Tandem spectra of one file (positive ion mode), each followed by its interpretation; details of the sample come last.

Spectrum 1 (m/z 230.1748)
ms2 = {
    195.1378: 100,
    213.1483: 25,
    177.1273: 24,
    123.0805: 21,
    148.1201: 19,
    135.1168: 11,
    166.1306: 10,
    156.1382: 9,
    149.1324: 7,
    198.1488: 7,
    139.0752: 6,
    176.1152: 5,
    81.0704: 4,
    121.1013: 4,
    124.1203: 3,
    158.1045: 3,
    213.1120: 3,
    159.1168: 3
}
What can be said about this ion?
C12H24NO3+; most likely C12H20O3 as [M+NH4]+. No structure assigned. Retention 399 s.
Fragment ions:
81.0704: C6H9+ loss of C6H15NO3
123.0805: C8H11O+ loss of C4H13NO2
135.1168: C10H15+ loss of C2H9NO3
149.1324: C11H17+ loss of CH7NO3
156.1382: C9H18NO+ loss of C3H6O2
177.1273: C12H17O+ loss of 2 H2O + NH3
195.1378: C12H19O2+ loss of H2O + NH3
198.1488: C11H20NO2+ loss of CH4O
213.1483: C12H21O3+ loss of NH3

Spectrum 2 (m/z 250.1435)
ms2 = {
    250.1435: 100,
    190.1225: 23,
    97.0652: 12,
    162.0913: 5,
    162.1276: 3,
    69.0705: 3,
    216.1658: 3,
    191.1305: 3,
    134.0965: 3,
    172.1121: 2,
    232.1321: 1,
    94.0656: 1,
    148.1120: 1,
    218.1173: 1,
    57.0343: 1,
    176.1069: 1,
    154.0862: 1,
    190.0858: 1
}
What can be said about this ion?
Composition C14H20NO3+; not identified further. Retention 401 s.
Fragment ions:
69.0705: C5H9+ loss of C9H11NO3
94.0656: C6H8N+ loss of C8H12O3
97.0652: C6H9O+ loss of C8H11NO2
134.0965: C9H12N+ loss of C5H8O3
148.1120: C10H14N+ loss of C4H6O3
162.0913: C10H12NO+ loss of C4H8O2
162.1276: C11H16N+ loss of C3H4O3
172.1121: C12H14N+ loss of C2H6O3
190.1225: C12H16NO+ loss of C2H4O2
191.1305: C12H17NO+•
218.1173: C13H16NO2+ loss of CH4O
250.1435: C14H20NO3+ (precursor)

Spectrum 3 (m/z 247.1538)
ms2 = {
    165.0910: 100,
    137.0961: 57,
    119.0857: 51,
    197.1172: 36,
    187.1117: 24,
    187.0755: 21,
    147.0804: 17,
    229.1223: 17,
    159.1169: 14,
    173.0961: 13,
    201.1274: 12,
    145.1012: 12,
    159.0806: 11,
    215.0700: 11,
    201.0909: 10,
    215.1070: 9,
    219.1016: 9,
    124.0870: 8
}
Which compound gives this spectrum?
C12H23O5+; most likely C12H22O5 as [M+H]+. No structure assigned. Retention 402 s.
Fragment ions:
119.0857: C9H11+ loss of C3H12O5
137.0961: C9H13O+ loss of C3H10O4
145.1012: C11H13+ loss of CH10O5
147.0804: C10H11O+ loss of C2H12O4
159.0806: C11H11O+ loss of CH12O4
165.0910: C10H13O2+ loss of C2H10O3
197.1172: C11H17O3+ loss of CH6O2

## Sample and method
Source given for the study: environmental samples
Study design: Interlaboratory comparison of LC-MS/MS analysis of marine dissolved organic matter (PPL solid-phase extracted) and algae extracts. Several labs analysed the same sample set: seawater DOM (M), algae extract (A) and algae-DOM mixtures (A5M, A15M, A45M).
Method: laboratory 8
Extract: PPL solid-phase extraction
Material: algae extract 15% in marine DOM
Title: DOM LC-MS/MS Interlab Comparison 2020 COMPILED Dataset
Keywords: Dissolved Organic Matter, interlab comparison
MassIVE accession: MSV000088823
